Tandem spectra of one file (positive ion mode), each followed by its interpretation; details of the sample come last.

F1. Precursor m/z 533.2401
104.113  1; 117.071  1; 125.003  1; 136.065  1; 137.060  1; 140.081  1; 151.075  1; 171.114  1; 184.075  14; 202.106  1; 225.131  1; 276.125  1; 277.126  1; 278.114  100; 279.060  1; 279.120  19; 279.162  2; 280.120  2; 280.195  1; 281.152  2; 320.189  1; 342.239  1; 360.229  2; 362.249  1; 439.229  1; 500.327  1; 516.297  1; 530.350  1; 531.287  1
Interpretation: C32H32F3N2O2+ fits the precursor and fragments; [M+H]+ of C32H31F3N2O2. Structure not assigned. tR 246 s.

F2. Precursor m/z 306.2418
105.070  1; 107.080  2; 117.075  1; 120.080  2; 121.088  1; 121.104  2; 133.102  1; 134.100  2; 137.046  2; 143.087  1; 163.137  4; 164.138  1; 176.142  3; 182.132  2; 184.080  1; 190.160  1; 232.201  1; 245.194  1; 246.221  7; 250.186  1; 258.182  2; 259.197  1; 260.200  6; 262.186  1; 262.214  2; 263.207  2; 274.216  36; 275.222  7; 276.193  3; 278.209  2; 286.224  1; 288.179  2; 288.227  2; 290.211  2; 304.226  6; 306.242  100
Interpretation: Composition C19H32NO2+; not identified further. Estimated probability 0.92. tR 272 s.
Peak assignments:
- 120.080 C8H10N+ loss of C11H22O2
- 176.142 C12H18N+ loss of C7H14O2
- 246.221 C17H28N+ loss of C2H4O2
- 260.200 C17H26NO+ loss of C2H6O
- 262.214 C17H28NO+ loss of C2H4O
- 274.216 C18H28NO+ loss of CH4O
- 276.193 C17H26NO2+ loss of C2H6
- 278.209 C17H28NO2+ loss of C2H4
- 290.211 C18H28NO2+ loss of CH4
- 306.242 C19H32NO2+ precursor

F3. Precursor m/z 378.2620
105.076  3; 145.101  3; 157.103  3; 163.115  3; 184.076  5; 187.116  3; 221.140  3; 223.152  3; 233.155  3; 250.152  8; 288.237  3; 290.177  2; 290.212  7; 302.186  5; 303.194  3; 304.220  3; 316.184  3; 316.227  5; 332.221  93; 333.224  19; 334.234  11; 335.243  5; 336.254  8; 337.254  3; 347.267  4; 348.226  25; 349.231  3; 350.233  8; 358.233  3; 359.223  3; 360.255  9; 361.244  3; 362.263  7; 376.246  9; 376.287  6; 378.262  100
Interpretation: Composition C22H36NO4+; not identified further. Estimated probability 0.91. tR 279 s.
Peak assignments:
- 184.076 C12H10NO+ loss of C10H26O3
- 290.212 C18H28NO2+ loss of C4H8O2
- 316.227 C20H30NO2+ loss of C2H6O2
- 332.221 C20H30NO3+ loss of C2H6O
- 334.234 C20H32NO3+ loss of C2H4O
- 336.254 C20H34NO3+ loss of C2H2O
- 360.255 C22H34NO3+ loss of H2O
- 378.262 C22H36NO4+ precursor

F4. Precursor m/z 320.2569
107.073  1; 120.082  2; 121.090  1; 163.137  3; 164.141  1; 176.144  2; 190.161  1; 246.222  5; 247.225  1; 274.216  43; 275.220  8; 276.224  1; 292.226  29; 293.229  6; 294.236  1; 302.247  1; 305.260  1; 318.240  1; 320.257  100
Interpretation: Ion C20H34NO2+, likely [M+H]+ of C20H33NO2; structure open. Estimated probability 0.95. tR 286 s.
Peak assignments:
- 176.144 C12H18N+ loss of C8H16O2
- 246.222 C17H28N+ loss of C3H6O2
- 274.216 C18H28NO+ loss of C2H6O
- 292.226 C18H30NO2+ loss of C2H4
- 320.257 C20H34NO2+ precursor

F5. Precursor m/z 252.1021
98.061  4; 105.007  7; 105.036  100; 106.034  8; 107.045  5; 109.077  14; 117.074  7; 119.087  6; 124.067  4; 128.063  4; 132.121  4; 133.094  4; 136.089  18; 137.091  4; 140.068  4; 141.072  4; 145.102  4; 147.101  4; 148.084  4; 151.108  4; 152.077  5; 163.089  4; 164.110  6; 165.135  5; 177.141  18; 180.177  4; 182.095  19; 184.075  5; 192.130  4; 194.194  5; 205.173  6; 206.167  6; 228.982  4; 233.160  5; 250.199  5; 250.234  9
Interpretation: Unassigned. tR 289 s.

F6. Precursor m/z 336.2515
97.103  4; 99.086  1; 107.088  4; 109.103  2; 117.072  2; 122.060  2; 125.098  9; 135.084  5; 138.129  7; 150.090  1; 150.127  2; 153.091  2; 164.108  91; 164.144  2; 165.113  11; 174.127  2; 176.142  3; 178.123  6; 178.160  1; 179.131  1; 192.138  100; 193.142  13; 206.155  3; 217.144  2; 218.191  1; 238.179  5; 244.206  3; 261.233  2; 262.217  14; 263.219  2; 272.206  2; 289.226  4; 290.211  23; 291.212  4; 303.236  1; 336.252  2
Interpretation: Ion C20H34NO3+, likely [M+H]+ of C20H33NO3; structure open. Estimated probability 0.90. tR 411 s.
Peak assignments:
- 164.108 C10H14NO+ loss of C10H20O2
- 178.123 C11H16NO+ loss of C9H18O2
- 192.138 C12H18NO+ loss of C8H16O2
- 238.179 C14H24NO2+ loss of C6H10O
- 262.217 C17H28NO+ loss of C3H6O2
- 290.211 C18H28NO2+ loss of C2H6O
- 336.252 C20H34NO3+ precursor

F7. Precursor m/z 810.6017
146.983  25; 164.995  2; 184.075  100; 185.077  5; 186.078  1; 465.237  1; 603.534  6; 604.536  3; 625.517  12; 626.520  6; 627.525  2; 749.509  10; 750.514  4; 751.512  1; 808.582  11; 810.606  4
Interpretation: Ion C46H85NO8P+, likely [M+H]+ of C46H84NO8P; structure open. Class: Glycerophospholipids. Estimated probability 0.94. tR 552 s.
Peak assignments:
- 146.983 C4H4O4P+
- 603.534 C39H71O4+
- 810.606 C46H85NO8P+ precursor

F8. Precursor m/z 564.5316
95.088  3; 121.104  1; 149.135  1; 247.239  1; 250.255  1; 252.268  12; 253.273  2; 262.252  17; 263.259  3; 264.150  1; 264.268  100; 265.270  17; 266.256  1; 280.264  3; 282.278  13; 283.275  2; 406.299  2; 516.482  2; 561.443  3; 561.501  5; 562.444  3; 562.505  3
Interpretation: [M+H]+ of Cer 18:1;O2/18:1, C36H69NO3 (rule-based lipid annotation). tR 569 s.
Peak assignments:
- 252.268 C17H34N+
- 262.252 C18H32N+
- 264.268 C18H34N+
- 282.278 C18H36NO+

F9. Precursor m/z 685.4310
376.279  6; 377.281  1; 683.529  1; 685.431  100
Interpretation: Composition C42H63NaO4P+; not identified further. This ion alone may not settle the call. Estimated probability 0.93. tR 589 s.

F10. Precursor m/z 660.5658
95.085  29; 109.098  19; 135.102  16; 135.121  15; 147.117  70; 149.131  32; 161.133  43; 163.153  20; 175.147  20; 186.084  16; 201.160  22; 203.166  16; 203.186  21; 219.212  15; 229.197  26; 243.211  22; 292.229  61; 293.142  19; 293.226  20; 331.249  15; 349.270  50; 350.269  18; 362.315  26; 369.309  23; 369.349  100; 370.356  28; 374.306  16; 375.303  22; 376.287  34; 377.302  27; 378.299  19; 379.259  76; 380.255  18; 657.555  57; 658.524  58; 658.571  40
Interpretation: The ion is best explained as C45H74NO2+. tR 632 s.
Peak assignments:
- 95.085 C7H11+
- 147.117 C11H15+
- 149.131 C11H17+
- 161.133 C12H17+
- 175.147 C13H19+
- 219.212 C16H27+
- 243.211 C18H27+
- 292.229 C18H30NO2+
- 293.226 C22H29+
- 369.349 C27H45+
- 374.306 C24H40NO2+
- 375.303 C28H39+
- 380.255 C25H34NO2+

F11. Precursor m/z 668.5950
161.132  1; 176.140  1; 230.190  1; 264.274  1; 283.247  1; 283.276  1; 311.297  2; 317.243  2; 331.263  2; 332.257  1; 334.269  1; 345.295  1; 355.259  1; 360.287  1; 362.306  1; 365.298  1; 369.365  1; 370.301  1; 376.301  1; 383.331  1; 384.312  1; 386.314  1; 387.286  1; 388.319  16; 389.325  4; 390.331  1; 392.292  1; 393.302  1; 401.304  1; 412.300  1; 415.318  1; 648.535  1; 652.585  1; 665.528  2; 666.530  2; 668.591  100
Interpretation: Lipid Cer 42:3;O2 (C42H79NO3, [M+Na]+); chains and positions are not fixed. This ion alone may not settle the call. Estimated probability 0.91. tR 642 s.
Peak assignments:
- 161.132 C12H17+
- 176.140 C10H19NNa+
- 317.243 C19H34NaO2+
- 334.269 C19H37NNaO2+
- 355.259 C22H36NaO2+
- 383.331 C25H44NaO+
- 387.286 C23H40NaO3+
- 401.304 C24H42NaO3+
- 668.591 C42H79NNaO3+ precursor

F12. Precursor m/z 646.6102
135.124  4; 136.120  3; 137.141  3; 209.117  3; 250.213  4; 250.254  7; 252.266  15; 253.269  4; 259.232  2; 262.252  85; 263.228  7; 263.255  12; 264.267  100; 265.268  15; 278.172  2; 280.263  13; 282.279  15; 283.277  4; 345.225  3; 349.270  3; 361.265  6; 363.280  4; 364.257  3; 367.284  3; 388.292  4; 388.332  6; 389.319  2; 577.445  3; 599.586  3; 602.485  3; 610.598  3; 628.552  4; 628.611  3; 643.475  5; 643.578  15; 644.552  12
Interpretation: Level 3: Cer 42:3;O2 | C42H79NO3 | [M+H]+. tR 644 s.
Peak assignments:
- 250.254 C17H32N+
- 252.266 C17H34N+
- 262.252 C18H32N+
- 264.267 C18H34N+
- 280.263 C18H34NO+
- 282.279 C18H36NO+

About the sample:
Source given for the study: animalia
Instrument: maXis
Preparation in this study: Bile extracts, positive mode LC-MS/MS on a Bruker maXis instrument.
Material: bile
Method: positive mode LC-MS/MS, maXis
Title: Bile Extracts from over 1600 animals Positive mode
Tags: Bile Acids, Animals, Bile Salts
